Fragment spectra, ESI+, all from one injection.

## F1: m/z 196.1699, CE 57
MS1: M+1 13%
196.1699:100[C12H22NO+ precursor] 67.0545:5[C5H7+] 81.0700:5[C6H9+] 55.0545:5[C4H7+] 95.0857:4[C7H11+] 84.0446:4[C4H6NO+] 69.0701:2[C5H9+] 79.0544:2[C6H7+] 93.0700:2[C7H9+] 70.0654:1[C4H8N+] 84.0808:1[C5H10N+] 83.0854:1[C6H11+] 91.0542:1[C7H7+] 56.0498:1[C3H6N+]
Assignment: Likely formula C12H21NO ([M+H]+, ion C12H22NO+). Estimated probability 0.75. It comes off at 110 s.
Structure candidates for C12H21NO [M+H]+, most likely first: 5-[(E)-oct-1-enyl]pyrrolidin-2-one, CCCCCCC=CC1CCC(=O)N1, p=0.16 | other, p=0.84

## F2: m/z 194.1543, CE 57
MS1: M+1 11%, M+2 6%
194.1542:100[C12H20NO+ precursor] 70.0653:4[C4H8N+] 67.0544:4[C5H7+] 81.0700:3[C6H9+] 79.0543:3[C6H7+] 98.0602:3[C5H8NO+ (C7H12 lost)] 91.0544:2[C7H7+] 84.0445:2[C4H6NO+] 93.0699:2[C7H9+] 55.0545:2[C4H7+] 84.0811:2[C5H10N+] 95.0857:1[C7H11+ (C5H9NO lost)] 55.0181:1[C3H3O+] 56.0497:1[C3H6N+]
Assignment: Likely formula C12H19NO ([M+H]+, ion C12H20NO+). Estimated probability 0.86. It comes off at 111 s.
Structure candidates for C12H19NO [M+H]+, most likely first: 1-azatricyclo[7.3.1.05,13]tridecan-2-one, O=C1CCC2CCCC3CCCN1C32, p=0.15 | 4-methyl-9-azatricyclo[7.3.0.03,5]dodecan-8-one, CC1C2CCC(=O)N3CCCC3CC12, p=0.06 | C=CCC1CCCC(=O)N2CCCC12, p=0.05 | other, p=0.74

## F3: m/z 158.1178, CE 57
95.0493:100[C6H7O+ (C2H9NO lost)] 53.0389:64[C4H5+] 141.0007:48 105.0449:34 77.0387:20[C6H5+ (C2H11NO2 lost)] 51.0233:12[C4H3+] 81.0336:8[C5H5O+ (C3H11NO lost)] 112.1123:6[C7H14N+ (CH2O2 lost)] 50.0154:6 55.0181:3 56.0498:3 79.9802:3 86.0965:3 118.0653:2
Assignment: Ion formula C8H16NO2+; adduct and structure open. Estimated probability 0.98. It comes off at 112 s.

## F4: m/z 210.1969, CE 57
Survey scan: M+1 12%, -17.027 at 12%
139.1231:100[C8H15N2+ (C4H9N lost)] 72.0809:25[C4H10N+] 167.1544:24[C10H19N2+ (C2H5N lost)] 153.1388:20[C9H17N2+ (C3H7N lost)] 210.1988:19[C12H24N3+ precursor] 96.0808:16[C6H10N+] 100.1122:15[C6H14N+] 111.0917:14[C6H11N2+ (C6H13N lost)] 70.0653:14[C4H8N+] 97.0761:13[C5H9N2+] 98.0966:13[C6H12N+] 95.0493:11 141.0006:9 53.0389:6[C4H5+]
Assignment: Ion formula C12H24N3+; adduct and structure open. Estimated probability 0.98. It comes off at 113 s.

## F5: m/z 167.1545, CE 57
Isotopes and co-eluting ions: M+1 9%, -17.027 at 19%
167.1546:100[C10H19N2+ precursor] 150.1279:61[C10H16N+ (NH3 lost)] 96.0809:54[C6H10N+ (C4H9N lost)] 122.0966:47[C8H12N+ (C2H7N lost)] 72.0810:29[C4H10N+ (C6H9N lost)] 124.1120:19[C8H14N+ (C2H5N lost)] 98.0966:17[C6H12N+ (C4H7N lost)] 135.1047:13[C9H13N+•] 81.0575:12 68.0496:12[C4H6N+ (C6H13N lost)] 79.0544:11[C6H7+ (C4H12N2 lost)] 125.1075:11[C7H13N2+ (C3H6 lost)] 121.0845:11 70.0653:11[C4H8N+ (C6H11N lost)]
Assignment: Ion formula C10H19N2+; adduct and structure open. Estimated probability 0.99. It comes off at 115 s.

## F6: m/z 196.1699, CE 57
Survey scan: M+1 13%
196.1698:100[C12H22NO+ precursor] 81.0700:5[C6H9+] 55.0545:5[C4H7+] 67.0544:4[C5H7+] 95.0857:4[C7H11+] 84.0446:3[C4H6NO+] 79.0543:2[C6H7+] 69.0699:2[C5H9+] 70.0654:1[C4H8N+] 83.0858:1[C6H11+] 91.0543:1[C7H7+] 93.0698:1[C7H9+] 84.0809:1[C5H10N+] 119.0856:1[C9H11+ (C3H11NO lost)]
Assignment: Likely formula C12H21NO ([M+H]+, ion C12H22NO+). Estimated probability 0.74. It comes off at 115 s.
Structure candidates for C12H21NO [M+H]+, most likely first: 5-[(E)-oct-1-enyl]pyrrolidin-2-one, CCCCCCC=CC1CCC(=O)N1, p=0.16 | other, p=0.84

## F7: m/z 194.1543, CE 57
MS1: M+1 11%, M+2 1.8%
194.1542:100[C12H20NO+ precursor] 70.0653:4[C4H8N+] 67.0544:4[C5H7+] 81.0701:3[C6H9+] 79.0543:3[C6H7+] 98.0602:3[C5H8NO+ (C7H12 lost)] 93.0701:2[C7H9+] 84.0445:2[C4H6NO+] 84.0809:2[C5H10N+] 91.0543:2[C7H7+] 95.0857:2[C7H11+ (C5H9NO lost)] 55.0181:1[C3H3O+] 55.0547:1[C4H7+] 56.0497:1[C3H6N+]
Assignment: Likely formula C12H19NO ([M+H]+, ion C12H20NO+). Estimated probability 0.86. It comes off at 116 s.
Structure candidates for C12H19NO [M+H]+, most likely first: 1-azatricyclo[7.3.1.05,13]tridecan-2-one, O=C1CCC2CCCC3CCCN1C32, p=0.15 | 4-methyl-9-azatricyclo[7.3.0.03,5]dodecan-8-one, CC1C2CCC(=O)N3CCCC3CC12, p=0.06 | C=CCC1CCCC(=O)N2CCCC12, p=0.05 | other, p=0.74

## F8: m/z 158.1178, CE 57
95.0493:100[C6H7O+ (C2H9NO lost)] 53.0389:66[C4H5+] 141.0007:40 105.0449:37 77.0387:20[C6H5+ (C2H11NO2 lost)] 51.0233:12[C4H3+] 81.0337:7[C5H5O+ (C3H11NO lost)] 50.0154:5 55.0181:4 112.1122:4 79.9802:3 56.0498:3 96.0526:2 86.0966:2
Assignment: Ion formula C8H16NO2+; adduct and structure open. Estimated probability 0.98. It comes off at 117 s.

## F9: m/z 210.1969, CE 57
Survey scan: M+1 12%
139.1232:100[C8H15N2+ (C4H9N lost)] 72.0809:23[C4H10N+] 167.1544:22[C10H19N2+ (C2H5N lost)] 153.1389:21[C9H17N2+ (C3H7N lost)] 210.1987:17[C12H24N3+ precursor] 96.0808:14[C6H10N+] 111.0918:14[C6H11N2+ (C6H13N lost)] 100.1122:13[C6H14N+] 97.0762:11[C5H9N2+] 98.0966:11[C6H12N+] 141.0007:9 70.0653:8[C4H8N+] 95.0492:8 53.0389:7[C4H5+]
Assignment: Ion formula C12H24N3+; adduct and structure open. Estimated probability 0.98. It comes off at 118 s.

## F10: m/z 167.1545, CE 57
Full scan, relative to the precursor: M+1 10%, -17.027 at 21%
167.1546:100[C10H19N2+ precursor] 150.1280:64[C10H16N+ (NH3 lost)] 96.0809:60[C6H10N+ (C4H9N lost)] 122.0966:50[C8H12N+ (C2H7N lost)] 72.0809:32[C4H10N+ (C6H9N lost)] 124.1123:23[C8H14N+ (C2H5N lost)] 98.0967:18[C6H12N+ (C4H7N lost)] 135.1045:16[C9H13N+•] 79.0543:14[C6H7+ (C4H12N2 lost)] 121.0844:14 70.0653:14[C4H8N+ (C6H11N lost)] 125.1075:13[C7H13N2+ (C3H6 lost)] 81.0575:13 68.0498:12[C4H6N+ (C6H13N lost)]
Assignment: Ion formula C10H19N2+; adduct and structure open. Estimated probability 0.99. It comes off at 120 s.

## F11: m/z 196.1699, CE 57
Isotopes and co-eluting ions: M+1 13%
196.1699:100[C12H22NO+ precursor] 67.0544:5[C5H7+] 55.0545:5[C4H7+] 81.0700:4[C6H9+] 95.0856:4[C7H11+] 84.0445:3[C4H6NO+] 79.0544:2[C6H7+] 69.0699:2[C5H9+] 93.0699:1[C7H9+] 70.0652:1[C4H8N+] 56.0498:1[C3H6N+] 91.0543:1[C7H7+] 84.0809:1[C5H10N+] 55.0182:1[C3H3O+]
Assignment: Likely formula C12H21NO ([M+H]+, ion C12H22NO+). Estimated probability 0.75. It comes off at 120 s.
Structure candidates for C12H21NO [M+H]+, most likely first: 5-[(E)-oct-1-enyl]pyrrolidin-2-one, CCCCCCC=CC1CCC(=O)N1, p=0.16 | other, p=0.84

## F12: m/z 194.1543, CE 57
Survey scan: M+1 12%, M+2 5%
194.1543:100[C12H20NO+ precursor] 70.0653:4[C4H8N+] 81.0701:4[C6H9+] 67.0544:4[C5H7+] 79.0544:3[C6H7+] 98.0602:3[C5H8NO+ (C7H12 lost)] 84.0810:2[C5H10N+] 91.0544:2[C7H7+] 93.0700:2[C7H9+] 84.0446:2[C4H6NO+] 95.0857:2[C7H11+ (C5H9NO lost)] 55.0545:2[C4H7+] 55.0182:1[C3H3O+] 56.0498:1[C3H6N+]
Assignment: Likely formula C12H19NO ([M+H]+, ion C12H20NO+). Estimated probability 0.86. It comes off at 121 s.
Structure candidates for C12H19NO [M+H]+, most likely first: 1-azatricyclo[7.3.1.05,13]tridecan-2-one, O=C1CCC2CCCC3CCCN1C32, p=0.15 | 4-methyl-9-azatricyclo[7.3.0.03,5]dodecan-8-one, CC1C2CCC(=O)N3CCCC3CC12, p=0.06 | C=CCC1CCCC(=O)N2CCCC12, p=0.05 | other, p=0.74

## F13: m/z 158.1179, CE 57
95.0493:100[C6H7O+ (C2H9NO lost)] 53.0389:65[C4H5+] 141.0007:48 105.0449:36 77.0387:17[C6H5+ (C2H11NO2 lost)] 51.0233:11[C4H3+] 81.0337:8[C5H5O+ (C3H11NO lost)] 112.1124:6[C7H14N+ (CH2O2 lost)] 50.0155:5 55.0182:3 86.0966:3 79.9802:3 56.0498:3 118.0653:2
Assignment: Ion formula C8H16NO2+; adduct and structure open. Estimated probability 0.98. It comes off at 122 s.

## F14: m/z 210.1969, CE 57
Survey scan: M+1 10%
139.1232:100[C8H15N2+ (C4H9N lost)] 72.0809:26[C4H10N+] 167.1546:25[C10H19N2+ (C2H5N lost)] 153.1389:21[C9H17N2+ (C3H7N lost)] 210.1986:20[C12H24N3+ precursor] 96.0809:19[C6H10N+] 98.0966:15[C6H12N+] 100.1123:15[C6H14N+] 97.0763:14[C5H9N2+] 70.0654:12[C4H8N+] 111.0919:12[C6H11N2+ (C6H13N lost)] 95.0493:12 141.0007:10 53.0389:9[C4H5+]
Assignment: Ion formula C12H24N3+; adduct and structure open. Estimated probability 0.98. It comes off at 123 s.

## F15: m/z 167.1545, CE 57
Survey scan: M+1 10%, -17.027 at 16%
167.1546:100[C10H19N2+ precursor] 150.1279:62[C10H16N+ (NH3 lost)] 96.0809:61[C6H10N+ (C4H9N lost)] 122.0965:48[C8H12N+ (C2H7N lost)] 72.0809:30[C4H10N+ (C6H9N lost)] 98.0966:20[C6H12N+ (C4H7N lost)] 124.1124:19[C8H14N+ (C2H5N lost)] 121.0843:15 135.1043:14[C9H13N+•] 79.0542:12[C6H7+ (C4H12N2 lost)] 125.1074:12[C7H13N2+ (C3H6 lost)] 68.0497:12[C4H6N+ (C6H13N lost)] 94.0652:11[C6H8N+ (C4H11N lost)] 81.0575:10
Assignment: Ion formula C10H19N2+; adduct and structure open. Likely class: Organonitrogen compounds. Estimated probability 0.99. It comes off at 124 s.

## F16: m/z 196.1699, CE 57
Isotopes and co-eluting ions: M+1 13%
196.1699:100[C12H22NO+ precursor] 67.0545:6[C5H7+] 55.0545:6[C4H7+] 81.0701:6[C6H9+] 95.0857:4[C7H11+] 84.0445:4[C4H6NO+] 79.0544:2[C6H7+] 69.0699:2[C5H9+] 70.0652:2[C4H8N+] 93.0700:1[C7H9+] 91.0543:1[C7H7+] 83.0855:1[C6H11+] 119.0856:1[C9H11+ (C3H11NO lost)] 56.0497:1[C3H6N+]
Assignment: Ion formula C12H22NO+; adduct and structure open. Estimated probability 1.00. It comes off at 125 s.

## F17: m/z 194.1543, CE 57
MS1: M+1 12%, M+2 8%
194.1542:100[C12H20NO+ precursor] 67.0544:4[C5H7+] 70.0653:4[C4H8N+] 81.0700:3[C6H9+] 98.0602:2[C5H8NO+ (C7H12 lost)] 79.0543:2[C6H7+] 84.0445:2[C4H6NO+] 93.0701:2[C7H9+] 84.0809:1[C5H10N+] 95.0857:1[C7H11+ (C5H9NO lost)] 91.0543:1[C7H7+] 55.0545:1[C4H7+] 55.0182:1[C3H3O+] 56.0497:1[C3H6N+]
Assignment: Likely formula C12H19NO ([M+H]+, ion C12H20NO+). Estimated probability 0.86. It comes off at 126 s.
Structure candidates for C12H19NO [M+H]+, most likely first: 1-azatricyclo[7.3.1.05,13]tridecan-2-one, O=C1CCC2CCCC3CCCN1C32, p=0.15 | 4-methyl-9-azatricyclo[7.3.0.03,5]dodecan-8-one, CC1C2CCC(=O)N3CCCC3CC12, p=0.06 | C=CCC1CCCC(=O)N2CCCC12, p=0.05 | other, p=0.74

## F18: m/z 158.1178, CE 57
95.0492:100[C6H7O+ (C2H9NO lost)] 53.0389:63[C4H5+] 141.0006:42 105.0449:36 77.0387:17[C6H5+ (C2H11NO2 lost)] 51.0232:8[C4H3+] 81.0336:7[C5H5O+ (C3H11NO lost)] 112.1122:7[C7H14N+ (CH2O2 lost)] 50.0154:6 55.0181:3 56.0497:3 86.0966:3 79.9801:2 96.0526:2
Assignment: Ion formula C8H16NO2+; adduct and structure open. Estimated probability 0.98. It comes off at 127 s.

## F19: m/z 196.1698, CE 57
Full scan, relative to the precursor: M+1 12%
196.1698:100[C12H22NO+ precursor] 67.0545:7[C5H7+] 81.0700:7[C6H9+] 55.0545:6[C4H7+] 95.0855:4[C7H11+] 84.0445:4[C4H6NO+] 79.0544:3[C6H7+] 69.0701:3[C5H9+] 70.0653:2[C4H8N+] 91.0544:1[C7H7+] 83.0855:1[C6H11+] 84.0808:1[C5H10N+] 93.0701:1[C7H9+] 55.0182:1[C3H3O+]
Assignment: Likely formula C12H21NO ([M+H]+, ion C12H22NO+). Estimated probability 0.74. It comes off at 129 s.
Structure candidates for C12H21NO [M+H]+, most likely first: 5-[(E)-oct-1-enyl]pyrrolidin-2-one, CCCCCCC=CC1CCC(=O)N1, p=0.16 | other, p=0.84

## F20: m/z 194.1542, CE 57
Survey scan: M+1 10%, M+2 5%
194.1541:100[C12H20NO+ precursor] 67.0543:4[C5H7+] 70.0653:3[C4H8N+] 98.0602:3[C5H8NO+ (C7H12 lost)] 81.0700:3[C6H9+] 93.0700:2[C7H9+] 79.0544:2[C6H7+] 84.0445:2[C4H6NO+] 84.0807:2[C5H10N+] 55.0545:1[C4H7+] 91.0545:1[C7H7+] 95.0857:1[C7H11+ (C5H9NO lost)] 55.0181:1[C3H3O+] 95.0489:1[C6H7O+ (C6H13N lost)]
Assignment: Likely formula C12H19NO ([M+H]+, ion C12H20NO+). Estimated probability 0.86. It comes off at 130 s.
Structure candidates for C12H19NO [M+H]+, most likely first: 1-azatricyclo[7.3.1.05,13]tridecan-2-one, O=C1CCC2CCCC3CCCN1C32, p=0.15 | 4-methyl-9-azatricyclo[7.3.0.03,5]dodecan-8-one, CC1C2CCC(=O)N3CCCC3CC12, p=0.06 | C=CCC1CCCC(=O)N2CCCC12, p=0.05 | other, p=0.74

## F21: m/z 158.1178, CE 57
95.0492:100[C6H7O+ (C2H9NO lost)] 53.0389:69[C4H5+] 141.0006:42 105.0448:36 77.0387:18[C6H5+ (C2H11NO2 lost)] 51.0232:13[C4H3+] 81.0336:7[C5H5O+ (C3H11NO lost)] 112.1122:7[C7H14N+ (CH2O2 lost)] 50.0154:6 55.0181:4 56.0498:3 86.0965:3 79.9800:2 96.0526:2
Assignment: Ion formula C8H16NO2+; adduct and structure open. Estimated probability 0.98. It comes off at 132 s.

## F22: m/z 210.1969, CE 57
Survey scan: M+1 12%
139.1232:100[C8H15N2+ (C4H9N lost)] 72.0809:33[C4H10N+] 167.1546:26[C10H19N2+ (C2H5N lost)] 96.0808:19[C6H10N+] 153.1386:18[C9H17N2+ (C3H7N lost)] 97.0762:17[C5H9N2+] 95.0494:16 100.1122:15[C6H14N+] 98.0966:15[C6H12N+] 70.0653:14[C4H8N+] 111.0918:14[C6H11N2+ (C6H13N lost)] 210.1961:14[C12H24N3+ precursor] 53.0389:11[C4H5+] 141.0006:11
Assignment: Ion formula C12H24N3+; adduct and structure open. Estimated probability 0.98. It comes off at 134 s.

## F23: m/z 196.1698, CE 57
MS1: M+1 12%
196.1698:100[C12H22NO+ precursor] 81.0699:5[C6H9+] 67.0544:5[C5H7+] 55.0545:5[C4H7+] 95.0855:5[C7H11+] 84.0445:4[C4H6NO+] 69.0700:3[C5H9+] 79.0544:2[C6H7+] 83.0855:1[C6H11+] 84.0809:1[C5H10N+] 70.0652:1[C4H8N+] 93.0699:1[C7H9+] 91.0544:1[C7H7+] 55.0181:1[C3H3O+]
Assignment: Likely formula C12H21NO ([M+H]+, ion C12H22NO+). Estimated probability 0.75. It comes off at 134 s.
Structure candidates for C12H21NO [M+H]+, most likely first: 5-[(E)-oct-1-enyl]pyrrolidin-2-one, CCCCCCC=CC1CCC(=O)N1, p=0.16 | other, p=0.84

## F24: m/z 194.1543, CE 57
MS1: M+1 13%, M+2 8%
194.1542:100[C12H20NO+ precursor] 70.0653:4[C4H8N+] 67.0544:3[C5H7+] 81.0701:3[C6H9+] 79.0544:2[C6H7+] 98.0602:2[C5H8NO+ (C7H12 lost)] 93.0699:2[C7H9+] 84.0444:2[C4H6NO+] 84.0809:2[C5H10N+] 55.0544:2[C4H7+] 91.0543:1[C7H7+] 95.0854:1[C7H11+ (C5H9NO lost)] 56.0498:1[C3H6N+] 95.0494:1[C6H7O+ (C6H13N lost)]
Assignment: Likely formula C12H19NO ([M+H]+, ion C12H20NO+). Estimated probability 0.86. It comes off at 136 s.
Structure candidates for C12H19NO [M+H]+, most likely first: 1-azatricyclo[7.3.1.05,13]tridecan-2-one, O=C1CCC2CCCC3CCCN1C32, p=0.15 | 4-methyl-9-azatricyclo[7.3.0.03,5]dodecan-8-one, CC1C2CCC(=O)N3CCCC3CC12, p=0.06 | C=CCC1CCCC(=O)N2CCCC12, p=0.05 | other, p=0.74

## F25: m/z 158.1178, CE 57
95.0492:100[C6H7O+ (C2H9NO lost)] 53.0389:69[C4H5+] 141.0006:39 105.0449:34 77.0387:19[C6H5+ (C2H11NO2 lost)] 51.0233:12[C4H3+] 81.0336:8[C5H5O+ (C3H11NO lost)] 112.1121:7[C7H14N+ (CH2O2 lost)] 50.0154:5 55.0181:4[C3H3O+] 79.9802:3 56.0498:3 86.0966:3 96.0526:2
Assignment: Ion formula C8H16NO2+; adduct and structure open. Estimated probability 0.98. It comes off at 136 s.

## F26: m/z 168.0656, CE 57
150.0551:100[C8H8NO2+ (H2O lost)] 150.1280:46 168.0658:33[C8H10NO3+ precursor] 94.0653:29[C6H8N+ (C2H2O3 lost)] 151.1314:26 96.0809:21[C6H10N+ (C2O3 lost)] 72.0810:19 97.0844:16 67.0546:16[C5H7+] 123.0998:15 122.0968:12 125.1160:12 122.0601:11[C7H8NO+ (CH2O2 lost)] 53.0389:9[C4H5+]
Assignment: Likely formula C8H9NO3 ([M+H]+, ion C8H10NO3+). Estimated probability 0.91. It comes off at 138 s.
Structure candidates for C8H9NO3 [M+H]+, most likely first: Pyridoxal, Cc1ncc(CO)c(C=O)c1O, p=0.26 | other, p=0.74

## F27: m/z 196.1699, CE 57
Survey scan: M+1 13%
196.1698:100[C12H22NO+ precursor] 55.0545:5[C4H7+] 81.0700:5[C6H9+] 67.0544:4[C5H7+] 95.0857:4[C7H11+] 84.0444:4[C4H6NO+] 69.0700:2[C5H9+] 79.0543:2[C6H7+] 91.0544:1[C7H7+] 83.0856:1[C6H11+] 84.0808:1[C5H10N+] 70.0651:1[C4H8N+] 93.0699:1[C7H9+] 56.0497:1[C3H6N+]
Assignment: Likely formula C12H21NO ([M+H]+, ion C12H22NO+). Estimated probability 0.75. It comes off at 138 s.
Structure candidates for C12H21NO [M+H]+, most likely first: 5-[(E)-oct-1-enyl]pyrrolidin-2-one, CCCCCCC=CC1CCC(=O)N1, p=0.16 | other, p=0.84

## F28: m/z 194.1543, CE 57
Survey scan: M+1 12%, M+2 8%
194.1543:100[C12H20NO+ precursor] 70.0652:4[C4H8N+] 67.0544:4[C5H7+] 81.0701:3[C6H9+] 79.0544:2[C6H7+] 98.0603:2[C5H8NO+ (C7H12 lost)] 93.0699:2[C7H9+] 84.0446:2[C4H6NO+] 84.0808:2[C5H10N+] 95.0857:2[C7H11+ (C5H9NO lost)] 55.0546:1[C4H7+] 91.0544:1[C7H7+] 55.0181:1[C3H3O+] 95.0491:1[C6H7O+ (C6H13N lost)]
Assignment: Likely formula C12H19NO ([M+H]+, ion C12H20NO+). Estimated probability 0.86. It comes off at 140 s.
Structure candidates for C12H19NO [M+H]+, most likely first: 1-azatricyclo[7.3.1.05,13]tridecan-2-one, O=C1CCC2CCCC3CCCN1C32, p=0.15 | 4-methyl-9-azatricyclo[7.3.0.03,5]dodecan-8-one, CC1C2CCC(=O)N3CCCC3CC12, p=0.06 | C=CCC1CCCC(=O)N2CCCC12, p=0.05 | other, p=0.74

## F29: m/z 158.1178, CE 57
95.0493:100[C6H7O+ (C2H9NO lost)] 53.0389:64[C4H5+] 141.0007:44 105.0449:37 77.0387:18[C6H5+ (C2H11NO2 lost)] 51.0233:9[C4H3+] 112.1123:8[C7H14N+ (CH2O2 lost)] 81.0336:7[C5H5O+ (C3H11NO lost)] 50.0154:5 56.0497:4 55.0181:3 86.0966:3 79.9802:3 96.0526:3
Assignment: Ion formula C8H16NO2+; adduct and structure open. Estimated probability 0.98. It comes off at 141 s.

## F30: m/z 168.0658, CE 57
150.0553:100[C8H8NO2+ (H2O lost)] 150.1279:38 168.0652:36[C8H10NO3+ precursor] 94.0653:28[C6H8N+ (C2H2O3 lost)] 151.1313:24 67.0543:20[C5H7+] 122.0963:18 96.0809:17[C6H10N+ (C2O3 lost)] 72.0808:16 123.1001:14 122.0600:11[C7H8NO+ (CH2O2 lost)] 53.0389:10[C4H5+] 124.1125:9 126.0912:9
Assignment: Likely formula C8H9NO3 ([M+H]+, ion C8H10NO3+). Estimated probability 0.90. It comes off at 142 s.
Structure candidates for C8H9NO3 [M+H]+, most likely first: Pyridoxal, Cc1ncc(CO)c(C=O)c1O, p=0.26 | other, p=0.74

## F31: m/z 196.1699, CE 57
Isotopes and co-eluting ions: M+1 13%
196.1699:100[C12H22NO+ precursor] 55.0545:6[C4H7+] 67.0544:6[C5H7+] 81.0700:6[C6H9+] 95.0857:5[C7H11+] 84.0446:5[C4H6NO+] 69.0701:2[C5H9+] 79.0545:2[C6H7+] 93.0701:2[C7H9+] 91.0543:1[C7H7+] 84.0806:1[C5H10N+] 56.0496:1[C3H6N+] 83.0855:1[C6H11+] 70.0652:1[C4H8N+]
Assignment: Ion formula C12H22NO+; adduct and structure open. Estimated probability 1.00. It comes off at 143 s.

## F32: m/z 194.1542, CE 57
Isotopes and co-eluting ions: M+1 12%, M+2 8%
194.1543:100[C12H20NO+ precursor] 67.0544:4[C5H7+] 70.0653:4[C4H8N+] 81.0700:4[C6H9+] 79.0544:3[C6H7+] 98.0602:2[C5H8NO+ (C7H12 lost)] 91.0544:2[C7H7+] 93.0700:2[C7H9+] 84.0445:2[C4H6NO+] 84.0809:2[C5H10N+] 55.0546:2[C4H7+] 56.0498:1[C3H6N+] 95.0858:1[C7H11+ (C5H9NO lost)] 55.0183:1[C3H3O+]
Assignment: Likely formula C12H19NO ([M+H]+, ion C12H20NO+). Estimated probability 0.86. It comes off at 145 s.
Structure candidates for C12H19NO [M+H]+, most likely first: 1-azatricyclo[7.3.1.05,13]tridecan-2-one, O=C1CCC2CCCC3CCCN1C32, p=0.15 | 4-methyl-9-azatricyclo[7.3.0.03,5]dodecan-8-one, CC1C2CCC(=O)N3CCCC3CC12, p=0.06 | C=CCC1CCCC(=O)N2CCCC12, p=0.05 | other, p=0.74

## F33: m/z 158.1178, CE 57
95.0492:100[C6H7O+ (C2H9NO lost)] 53.0389:65[C4H5+] 141.0006:37 105.0449:35 77.0387:19[C6H5+ (C2H11NO2 lost)] 51.0232:11[C4H3+] 81.0336:7[C5H5O+ (C3H11NO lost)] 112.1123:6[C7H14N+ (CH2O2 lost)] 50.0154:6 55.0181:4[C3H3O+] 56.0498:4 79.9802:3 86.0964:3 96.0525:3
Assignment: Ion formula C8H16NO2+; adduct and structure open. Estimated probability 0.98. It comes off at 146 s.

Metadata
Species named by the depositors: Eggerthella lenta
Acquired on: Thermo Q Exactive HF hybrid Orbitrap
Sample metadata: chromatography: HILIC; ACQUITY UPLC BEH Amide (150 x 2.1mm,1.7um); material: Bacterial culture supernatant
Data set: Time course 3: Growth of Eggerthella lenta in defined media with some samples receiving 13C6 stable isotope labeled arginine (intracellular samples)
